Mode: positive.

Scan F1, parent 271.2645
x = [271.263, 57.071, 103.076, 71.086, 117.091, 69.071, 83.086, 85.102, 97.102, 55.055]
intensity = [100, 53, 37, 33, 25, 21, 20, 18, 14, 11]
ann = ["C17H35O2+ precursor", "C4H9+", "C5H11O2+", "C5H11+", "C6H13O2+", "C5H9+", "C6H11+", "C6H13+", "C7H13+", "C4H7+"]
-> Likely formula C17H34O2 ([M+H]+, ion C17H35O2+). Likely class: Fatty Acyls. Retention 1941 s.
Chance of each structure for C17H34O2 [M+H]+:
Methyl hexadecanoate, CCCCCCCCCCCCCCCC(=O)OC 38%
something else 62%

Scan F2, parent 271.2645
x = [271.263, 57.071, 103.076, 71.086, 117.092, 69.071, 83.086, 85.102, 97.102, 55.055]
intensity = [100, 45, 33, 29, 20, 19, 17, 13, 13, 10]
ann = ["C17H35O2+ precursor", "C4H9+", "C5H11O2+", "C5H11+", "C6H13O2+", "C5H9+", "C6H11+", "C6H13+", "C7H13+", "C4H7+"]
-> Likely formula C17H34O2 ([M+H]+, ion C17H35O2+). Retention 1942 s.
Chance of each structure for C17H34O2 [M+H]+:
Methyl hexadecanoate, CCCCCCCCCCCCCCCC(=O)OC 38%
something else 62%

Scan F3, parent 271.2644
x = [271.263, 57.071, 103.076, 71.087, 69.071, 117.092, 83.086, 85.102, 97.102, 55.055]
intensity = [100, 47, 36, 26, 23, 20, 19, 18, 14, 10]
ann = ["C17H35O2+ precursor", "C4H9+", "C5H11O2+", "C5H11+", "C5H9+", "C6H13O2+", "C6H11+", "C6H13+", "C7H13+", "C4H7+"]
-> Likely formula C17H34O2 ([M+H]+, ion C17H35O2+). Likely class: Fatty Acyls. Retention 1947 s.
Chance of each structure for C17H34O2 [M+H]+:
Methyl hexadecanoate, CCCCCCCCCCCCCCCC(=O)OC 38%
something else 62%

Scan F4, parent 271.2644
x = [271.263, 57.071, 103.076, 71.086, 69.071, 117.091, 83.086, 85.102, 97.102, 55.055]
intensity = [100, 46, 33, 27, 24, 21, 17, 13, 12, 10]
ann = ["C17H35O2+ precursor", "C4H9+", "C5H11O2+", "C5H11+", "C5H9+", "C6H13O2+", "C6H11+", "C6H13+", "C7H13+", "C4H7+"]
-> Likely formula C17H34O2 ([M+H]+, ion C17H35O2+). Retention 1948 s.
Chance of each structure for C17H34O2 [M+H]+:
Methyl hexadecanoate, CCCCCCCCCCCCCCCC(=O)OC 38%
something else 62%

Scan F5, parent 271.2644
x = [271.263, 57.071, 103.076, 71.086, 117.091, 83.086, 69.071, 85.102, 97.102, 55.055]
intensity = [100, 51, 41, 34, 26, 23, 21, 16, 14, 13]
ann = ["C17H35O2+ precursor", "C4H9+", "C5H11O2+", "C5H11+", "C6H13O2+", "C6H11+", "C5H9+", "C6H13+", "C7H13+", "C4H7+"]
-> Likely formula C17H34O2 ([M+H]+, ion C17H35O2+). Likely class: Fatty Acyls. Retention 1950 s.
Chance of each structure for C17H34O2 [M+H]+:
Methyl hexadecanoate, CCCCCCCCCCCCCCCC(=O)OC 38%
something else 62%

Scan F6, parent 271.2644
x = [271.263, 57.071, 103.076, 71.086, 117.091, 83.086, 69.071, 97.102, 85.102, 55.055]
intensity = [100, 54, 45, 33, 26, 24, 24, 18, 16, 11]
ann = ["C17H35O2+ precursor", "C4H9+", "C5H11O2+", "C5H11+", "C6H13O2+", "C6H11+", "C5H9+", "C7H13+", "C6H13+", "C4H7+"]
-> Likely formula C17H34O2 ([M+H]+, ion C17H35O2+). Likely class: Fatty Acyls. Retention 1951 s.
Chance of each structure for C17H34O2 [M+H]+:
Methyl hexadecanoate, CCCCCCCCCCCCCCCC(=O)OC 38%
something else 62%

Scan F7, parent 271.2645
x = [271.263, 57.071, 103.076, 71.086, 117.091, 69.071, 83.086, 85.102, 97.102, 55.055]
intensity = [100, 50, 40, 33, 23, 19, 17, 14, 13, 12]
ann = ["C17H35O2+ precursor", "C4H9+", "C5H11O2+", "C5H11+", "C6H13O2+", "C5H9+", "C6H11+", "C6H13+", "C7H13+", "C4H7+"]
-> Likely formula C17H34O2 ([M+H]+, ion C17H35O2+). Likely class: Fatty Acyls. Retention 1954 s.
Chance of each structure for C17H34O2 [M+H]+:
Methyl hexadecanoate, CCCCCCCCCCCCCCCC(=O)OC 38%
something else 62%

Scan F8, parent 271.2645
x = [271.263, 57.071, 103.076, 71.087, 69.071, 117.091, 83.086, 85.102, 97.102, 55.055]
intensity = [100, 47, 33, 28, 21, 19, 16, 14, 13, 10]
ann = ["C17H35O2+ precursor", "C4H9+", "C5H11O2+", "C5H11+", "C5H9+", "C6H13O2+", "C6H11+", "C6H13+", "C7H13+", "C4H7+"]
-> Likely formula C17H34O2 ([M+H]+, ion C17H35O2+). Likely class: Fatty Acyls. Retention 1956 s.
Chance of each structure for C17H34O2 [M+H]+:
Methyl hexadecanoate, CCCCCCCCCCCCCCCC(=O)OC 38%
something else 62%

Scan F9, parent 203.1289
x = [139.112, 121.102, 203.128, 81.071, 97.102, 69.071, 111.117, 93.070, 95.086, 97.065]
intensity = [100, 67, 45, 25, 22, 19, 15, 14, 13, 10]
ann = ["C9H15O+ (CH2O2 + H2O lost)", "C9H13+ (CH6O4 lost)", "C10H19O4+ precursor", "C6H9+", "C7H13+", "C5H9+", "C8H15+ (C2H4O4 lost)", "C7H9+", "C7H11+", "C6H9O+"]
-> Level 2: Sebacic acid | C10H18O4 | [M+H]+ | C(CCCCCCC(=O)O)CC(=O)O Lipid shorthand: FA 10:1;O2. Retention 1957 s.

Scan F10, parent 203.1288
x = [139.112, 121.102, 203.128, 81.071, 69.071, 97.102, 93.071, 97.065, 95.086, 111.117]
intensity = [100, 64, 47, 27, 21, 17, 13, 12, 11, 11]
ann = ["C9H15O+ (CH2O2 + H2O lost)", "C9H13+ (CH6O4 lost)", "C10H19O4+ precursor", "C6H9+", "C5H9+", "C7H13+", "C7H9+", "C6H9O+", "C7H11+", "C8H15+ (C2H4O4 lost)"]
-> Sebacic acid, C10H18O4, [M+H]+, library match (level 2). SMILES O=C(O)CCCCCCCCC(=O)O Shorthand FA 10:1;O2. Class: Fatty Acyls. Retention 1958 s.

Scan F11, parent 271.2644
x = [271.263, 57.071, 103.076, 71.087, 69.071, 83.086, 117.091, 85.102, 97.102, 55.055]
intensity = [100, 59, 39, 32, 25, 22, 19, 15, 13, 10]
ann = ["C17H35O2+ precursor", "C4H9+", "C5H11O2+", "C5H11+", "C5H9+", "C6H11+", "C6H13O2+", "C6H13+", "C7H13+", "C4H7+"]
-> Likely formula C17H34O2 ([M+H]+, ion C17H35O2+). Likely class: Fatty Acyls. Retention 1959 s.
Chance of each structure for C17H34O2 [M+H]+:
Methyl hexadecanoate, CCCCCCCCCCCCCCCC(=O)OC 38%
something else 62%

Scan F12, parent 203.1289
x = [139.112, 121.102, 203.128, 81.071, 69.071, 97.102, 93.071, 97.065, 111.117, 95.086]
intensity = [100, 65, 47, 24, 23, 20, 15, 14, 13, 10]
ann = ["C9H15O+ (CH2O2 + H2O lost)", "C9H13+ (CH6O4 lost)", "C10H19O4+ precursor", "C6H9+", "C5H9+", "C7H13+", "C7H9+", "C6H9O+", "C8H15+ (C2H4O4 lost)", "C7H11+"]
-> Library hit: Sebacic acid; C10H18O4; [M+H]+; O=C(O)CCCCCCCCC(=O)O. Lipid shorthand: FA 10:1;O2. Retention 1959 s.

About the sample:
Organism or sample type: Streptomyces coelicolor
Acquired on: Diones UltiMate 3000
Preparation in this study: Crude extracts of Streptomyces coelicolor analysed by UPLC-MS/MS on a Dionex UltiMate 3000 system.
Data set: Streptomyces data August 2019
